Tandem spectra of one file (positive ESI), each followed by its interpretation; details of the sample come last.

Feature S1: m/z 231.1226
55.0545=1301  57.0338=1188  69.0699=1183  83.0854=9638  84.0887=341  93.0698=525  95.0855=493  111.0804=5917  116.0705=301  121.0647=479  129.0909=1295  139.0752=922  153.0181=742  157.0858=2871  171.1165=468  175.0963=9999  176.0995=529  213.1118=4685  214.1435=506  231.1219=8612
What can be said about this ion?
Peaks explained: 213.1118 C11H17O4+, 175.0963 C8H15O4+, 111.0804 C7H11O+, 83.0854 C6H11+. C11H19O5+; most likely C11H18O5 as [M+H]+. No structure assigned. Confidence 0.88. RT 2.8 min.
Chance of each structure for C11H18O5 [M+H]+: 8-(oxiran-2-ylmethoxy)-8-oxooctanoic acid, O=C(O)CCCCCCC(=O)OCC1CO1 (28%); none of these (72%)

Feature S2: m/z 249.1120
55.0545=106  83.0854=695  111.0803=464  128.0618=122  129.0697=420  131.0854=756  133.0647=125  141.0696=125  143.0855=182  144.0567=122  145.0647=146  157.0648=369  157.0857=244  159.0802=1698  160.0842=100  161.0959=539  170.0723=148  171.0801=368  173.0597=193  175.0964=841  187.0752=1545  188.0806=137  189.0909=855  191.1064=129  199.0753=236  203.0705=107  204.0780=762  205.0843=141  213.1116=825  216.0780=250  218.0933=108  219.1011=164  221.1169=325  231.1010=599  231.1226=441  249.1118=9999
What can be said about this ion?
Assigned ions: 187.0752 C12H11O2+, 159.0802 C11H11O+. The ion is C14H17O4+. Confidence 1.00. RT 2.9 min.

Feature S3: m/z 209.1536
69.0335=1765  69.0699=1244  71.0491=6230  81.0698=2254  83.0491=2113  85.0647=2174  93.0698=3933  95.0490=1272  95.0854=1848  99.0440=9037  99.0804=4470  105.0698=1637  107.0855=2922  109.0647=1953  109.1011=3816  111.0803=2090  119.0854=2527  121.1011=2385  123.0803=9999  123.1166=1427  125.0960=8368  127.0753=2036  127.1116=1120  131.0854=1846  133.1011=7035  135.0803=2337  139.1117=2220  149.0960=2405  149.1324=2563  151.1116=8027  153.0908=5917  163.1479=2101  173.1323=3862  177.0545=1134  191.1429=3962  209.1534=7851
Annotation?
Fragments: 123.0803 C8H11O+, 99.0440 C5H7O2+. The ion is C13H21O2+. Confidence 1.00. RT 2.9 min.

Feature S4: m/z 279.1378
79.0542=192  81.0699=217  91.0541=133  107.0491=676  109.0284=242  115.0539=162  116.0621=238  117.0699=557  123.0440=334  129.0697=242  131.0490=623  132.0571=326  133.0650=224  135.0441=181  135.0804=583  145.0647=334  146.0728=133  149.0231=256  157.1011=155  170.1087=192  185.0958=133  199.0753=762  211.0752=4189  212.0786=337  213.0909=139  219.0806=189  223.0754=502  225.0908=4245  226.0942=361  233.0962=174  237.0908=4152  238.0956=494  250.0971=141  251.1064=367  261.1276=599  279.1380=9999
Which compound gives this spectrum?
The ion is C19H19O2+. Confidence 0.99. RT 3.0 min.

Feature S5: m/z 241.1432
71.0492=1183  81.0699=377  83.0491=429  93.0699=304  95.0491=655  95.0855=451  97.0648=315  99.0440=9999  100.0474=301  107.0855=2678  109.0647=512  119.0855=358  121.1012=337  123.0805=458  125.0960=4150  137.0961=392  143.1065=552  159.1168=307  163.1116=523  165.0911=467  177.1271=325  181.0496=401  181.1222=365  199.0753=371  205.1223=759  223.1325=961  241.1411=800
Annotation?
Main product ions: 223.1325 C13H19O3+, 205.1223 C13H17O2+, 125.0960 C8H13O+, 107.0855 C8H11+, 99.0440 C5H7O2+, 71.0492 C4H7O+. C13H21O4+; most likely C13H20O4 as [M+H]+. No structure assigned. Confidence 0.83. RT 3.0 min.
Chance of each structure for C13H20O4 [M+H]+: 6,6-dimethylundecane-2,5,7,10-tetrone, CC(=O)CCC(=O)C(C)(C)C(=O)CCC(C)=O (in silico) (13%); tridecane-2,5,9,12-tetrone, CC(=O)CCC(=O)CCCC(=O)CCC(C)=O (8%); CC12CCC3(OO1)C(C)(C)CCC(=O)C3(C)O2 (3%); none of these (76%)

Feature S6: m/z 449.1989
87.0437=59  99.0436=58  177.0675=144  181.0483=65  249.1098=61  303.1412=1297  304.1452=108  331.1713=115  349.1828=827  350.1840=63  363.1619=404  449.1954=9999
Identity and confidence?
No annotation. RT 3.1 min.

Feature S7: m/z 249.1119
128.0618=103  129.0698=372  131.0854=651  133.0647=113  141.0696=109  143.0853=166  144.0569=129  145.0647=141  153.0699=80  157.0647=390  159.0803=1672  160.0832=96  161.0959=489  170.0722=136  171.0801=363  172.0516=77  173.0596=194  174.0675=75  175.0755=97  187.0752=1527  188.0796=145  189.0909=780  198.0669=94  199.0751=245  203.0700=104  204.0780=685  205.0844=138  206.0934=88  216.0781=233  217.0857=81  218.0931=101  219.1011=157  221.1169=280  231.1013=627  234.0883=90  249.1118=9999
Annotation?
Fragment formulas: 189.0909 C12H13O2+, 187.0752 C12H11O2+, 159.0803 C11H11O+, 131.0854 C10H11+. The ion is C14H17O4+. Confidence 1.00. RT 3.1 min.

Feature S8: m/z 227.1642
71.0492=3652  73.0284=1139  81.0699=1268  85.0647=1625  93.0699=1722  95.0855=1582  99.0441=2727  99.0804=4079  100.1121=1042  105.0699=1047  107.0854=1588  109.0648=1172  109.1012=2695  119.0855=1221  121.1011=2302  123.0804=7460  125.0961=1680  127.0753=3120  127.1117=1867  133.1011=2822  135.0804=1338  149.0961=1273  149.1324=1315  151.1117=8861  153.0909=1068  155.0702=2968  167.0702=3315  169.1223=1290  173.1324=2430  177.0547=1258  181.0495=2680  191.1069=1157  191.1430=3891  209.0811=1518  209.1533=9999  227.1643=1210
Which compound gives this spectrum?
The ion is C13H23O3+. Confidence 1.00. RT 3.1 min.

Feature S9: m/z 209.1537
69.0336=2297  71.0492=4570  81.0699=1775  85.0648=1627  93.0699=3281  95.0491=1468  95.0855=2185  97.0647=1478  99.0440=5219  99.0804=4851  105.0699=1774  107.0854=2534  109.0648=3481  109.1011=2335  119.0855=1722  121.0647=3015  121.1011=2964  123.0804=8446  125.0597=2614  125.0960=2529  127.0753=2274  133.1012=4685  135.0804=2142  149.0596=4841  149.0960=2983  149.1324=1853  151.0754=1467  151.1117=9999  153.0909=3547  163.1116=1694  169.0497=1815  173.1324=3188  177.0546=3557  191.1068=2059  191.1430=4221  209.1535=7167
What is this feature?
The ion is C13H21O2+. Confidence 1.00. RT 3.1 min.

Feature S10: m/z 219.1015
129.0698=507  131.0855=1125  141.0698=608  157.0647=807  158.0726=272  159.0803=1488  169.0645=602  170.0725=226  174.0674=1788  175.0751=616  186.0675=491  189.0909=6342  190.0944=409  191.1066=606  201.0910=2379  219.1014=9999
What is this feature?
Assigned ions: 201.0910 C13H13O2+, 189.0909 C12H13O2+. The ion is C13H15O3+. Confidence 1.00. RT 3.1 min.

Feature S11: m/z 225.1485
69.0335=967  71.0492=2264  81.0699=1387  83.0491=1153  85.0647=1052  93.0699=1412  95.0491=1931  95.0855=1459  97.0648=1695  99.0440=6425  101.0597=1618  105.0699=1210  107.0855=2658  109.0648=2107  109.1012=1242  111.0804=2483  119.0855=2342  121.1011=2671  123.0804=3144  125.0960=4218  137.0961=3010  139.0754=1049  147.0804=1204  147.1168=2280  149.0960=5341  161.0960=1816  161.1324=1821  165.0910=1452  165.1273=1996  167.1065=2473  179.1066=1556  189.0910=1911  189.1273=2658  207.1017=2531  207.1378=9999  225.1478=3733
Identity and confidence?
The ion is C13H21O3+. Confidence 1.00. RT 3.1 min.

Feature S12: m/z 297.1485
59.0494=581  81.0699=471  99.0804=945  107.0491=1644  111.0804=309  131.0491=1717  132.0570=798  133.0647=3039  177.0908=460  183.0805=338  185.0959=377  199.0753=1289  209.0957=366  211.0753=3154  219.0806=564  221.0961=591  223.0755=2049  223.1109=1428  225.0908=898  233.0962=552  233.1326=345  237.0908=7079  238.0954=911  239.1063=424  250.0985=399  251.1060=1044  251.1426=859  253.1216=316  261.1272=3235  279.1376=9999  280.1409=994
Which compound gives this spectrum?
The ion is C19H21O3+. Confidence 1.00. RT 3.2 min.

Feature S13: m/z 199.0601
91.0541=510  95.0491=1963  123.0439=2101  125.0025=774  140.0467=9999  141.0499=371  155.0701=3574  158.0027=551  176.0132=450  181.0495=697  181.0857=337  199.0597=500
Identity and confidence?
Losses: H2O (water) to 181.0495, CO2 (carbon dioxide) to 155.0701. Neutral formula C9H10O5 ([M+H]+); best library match Syringic acid, SMILES O=C(O)c1cc(OC)c(O)c(OC)c1. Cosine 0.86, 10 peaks. RT 3.2 min.

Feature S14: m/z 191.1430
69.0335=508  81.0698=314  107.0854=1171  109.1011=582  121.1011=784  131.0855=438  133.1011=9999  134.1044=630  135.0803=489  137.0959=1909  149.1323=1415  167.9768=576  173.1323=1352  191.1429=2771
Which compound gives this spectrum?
Main product ions: 149.1323 C11H17+, 137.0959 C9H13O+, 133.1011 C10H13+. The ion is C13H19O+. May be an in-source fragment. Confidence 1.00. RT 3.2 min.

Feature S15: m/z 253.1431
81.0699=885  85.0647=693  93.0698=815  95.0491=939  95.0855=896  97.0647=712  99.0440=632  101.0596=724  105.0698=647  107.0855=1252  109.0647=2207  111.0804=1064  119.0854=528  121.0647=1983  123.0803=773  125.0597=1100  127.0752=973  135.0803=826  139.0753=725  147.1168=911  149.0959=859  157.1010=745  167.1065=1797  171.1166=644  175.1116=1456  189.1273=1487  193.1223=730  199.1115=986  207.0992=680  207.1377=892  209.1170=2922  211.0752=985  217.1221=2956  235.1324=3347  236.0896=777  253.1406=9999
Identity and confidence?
No confident match or formula. RT 3.3 min.

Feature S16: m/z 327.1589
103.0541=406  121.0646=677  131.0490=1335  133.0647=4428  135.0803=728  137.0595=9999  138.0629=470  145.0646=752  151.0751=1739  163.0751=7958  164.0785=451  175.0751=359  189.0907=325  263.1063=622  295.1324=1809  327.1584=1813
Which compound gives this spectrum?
The ion is C20H23O4+. Confidence 1.00. RT 3.3 min.

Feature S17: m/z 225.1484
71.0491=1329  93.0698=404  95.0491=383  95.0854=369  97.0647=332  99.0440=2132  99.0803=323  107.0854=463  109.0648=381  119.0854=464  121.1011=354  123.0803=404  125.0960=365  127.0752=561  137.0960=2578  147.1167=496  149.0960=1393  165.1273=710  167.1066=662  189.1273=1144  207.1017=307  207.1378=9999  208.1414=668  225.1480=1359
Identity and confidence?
Fragment formulas: 207.1378 C13H19O2+, 189.1273 C13H17O+, 149.0960 C10H13O+, 137.0960 C9H13O+, 99.0440 C5H7O2+, 71.0491 C4H7O+. C13H21O3+; most likely C13H20O3 as [M+H]+. No structure assigned. Confidence 0.91. RT 3.4 min.

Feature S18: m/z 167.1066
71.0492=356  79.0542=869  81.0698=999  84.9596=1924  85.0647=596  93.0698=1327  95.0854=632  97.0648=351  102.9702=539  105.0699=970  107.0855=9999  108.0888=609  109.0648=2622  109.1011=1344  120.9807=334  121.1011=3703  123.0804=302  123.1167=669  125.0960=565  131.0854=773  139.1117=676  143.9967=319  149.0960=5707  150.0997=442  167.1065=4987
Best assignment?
Peaks explained: 149.0960 C10H13O+, 121.1011 C9H13+, 109.0648 C7H9O+, 107.0855 C8H11+. The ion is C10H15O2+. Confidence 1.00. RT 3.5 min.

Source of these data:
Source given for the study: built environment
Instrument: Q Exactive
Preparation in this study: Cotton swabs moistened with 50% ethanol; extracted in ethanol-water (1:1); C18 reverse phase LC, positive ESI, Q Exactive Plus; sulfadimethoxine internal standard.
Surface location: elevator_callButton
Setting: research building
Material: plastic surface swab
Method: C18 positive ESI Q Exactive Plus
Extract: 50% ethanol
Study: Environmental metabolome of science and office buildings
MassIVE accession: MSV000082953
